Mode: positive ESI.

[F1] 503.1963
strong (>30%): 137.060 [C8H9O2+] 175.074 [C11H11O2+] 311.129 [C19H19O4+] 323.125 [C20H19O4+]
medium (5-30%): 85.029 [C4H5O2+] 127.038 [C6H7O3+] 161.059 [C10H9O2+] 163.074 [C10H11O2+] 187.074 [C12H11O2+] 199.075 [C13H11O2+] 279.104 291.099 [C19H15O3+] 292.122 312.129
Interpretation: Ion formula C26H31O10+; adduct and structure open. Confidence 1.00. Elutes at 392 s.

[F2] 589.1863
strong (>30%): 137.059 [C8H9O2+] 175.076 [C11H11O2+] 323.128 [C20H19O4+]
medium (5-30%): 85.030 [C4H5O2+] 109.028 [C6H5O2+] 127.041 [C6H7O3+] 138.062 161.057 163.075 [C10H11O2+] 199.082 [C6H15O7+] 231.048 [C9H11O7+] 291.100 [C19H15O3+] 311.129 [C19H19O4+] 325.139
Interpretation: Ion formula C29H33O13+; adduct and structure open. Confidence 0.99. Elutes at 429 s.

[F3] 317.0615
strong (>30%): 302.043 317.066 [precursor]
medium (5-30%): 303.046
weak (<5%): 301.037 [C15H9O7+ loss of CH4]
Interpretation: Ion formula C16H13O7+; adduct and structure open. Likely class: Flavonoids. Confidence 1.00. Elutes at 520 s.

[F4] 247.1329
strong (>30%): 85.065 [C5H9O+] 95.013 [C5H3O2+] 135.080 [C9H11O+] 163.078
medium (5-30%): 67.053 [C5H7+] 91.053 [C7H7+] 93.069 [C7H9+] 95.049 [C6H7O+] 107.048 [C7H7O+] 107.084 [C8H11+] 117.068 [C9H9+] 121.065 [C8H9O+] 145.067 164.085
Interpretation: Ion formula C15H19O3+; adduct and structure open. Confidence 0.95. Elutes at 646 s.
Chance of each structure: 4-Hydroxydehydromyoporone, CC(C)=CC(=O)CC(C)(O)CCC(=O)c1ccoc1 as [M+H-H2O]+ (6%); 2-[(E)-5-(furan-3-yl)-2-methylpent-2-en-4-ynoxy]oxane, CC(=CC#Cc1ccoc1)COC1CCCCO1 as [M+H]+ (5%); something else (89%)

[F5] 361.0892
strong (>30%): 163.040 [C9H7O3+] 167.033 [C8H7O4+] 245.082 [C14H13O4+] 273.078 [C15H13O5+ loss of C3H4O3] 301.068 [C16H13O6+ loss of C2H4O2]
medium (5-30%): 123.040 141.055 [C7H9O3+] 164.041 168.047 209.042 [C10H9O5+] 274.081 275.074 319.076 320.098
Interpretation: Ion formula C18H17O8+; adduct and structure open. Confidence 1.00. Elutes at 660 s.

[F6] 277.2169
strong (>30%): 79.054 [C6H7+] 93.070 [C7H9+] 107.085 [C8H11+] 121.100 [C9H13+]
medium (5-30%): 67.055 [C5H7+] 69.068 [C5H9+] 77.038 [C6H5+] 81.070 [C6H9+] 83.084 [C6H11+] 91.054 [C7H7+] 94.073 95.085 [C7H11+] 105.069 [C8H9+] 135.117 [C10H15+]
Interpretation: Ion formula C18H29O2+; adduct and structure open. Likely class: Fatty Acyls. Confidence 1.00. Elutes at 889 s.

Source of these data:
Sample origin: Myoporum boninense
Acquired on: micrOTOF-Q II
Run details: phylogenetic clade: ag; material: leaf extract; setting: widespread
Data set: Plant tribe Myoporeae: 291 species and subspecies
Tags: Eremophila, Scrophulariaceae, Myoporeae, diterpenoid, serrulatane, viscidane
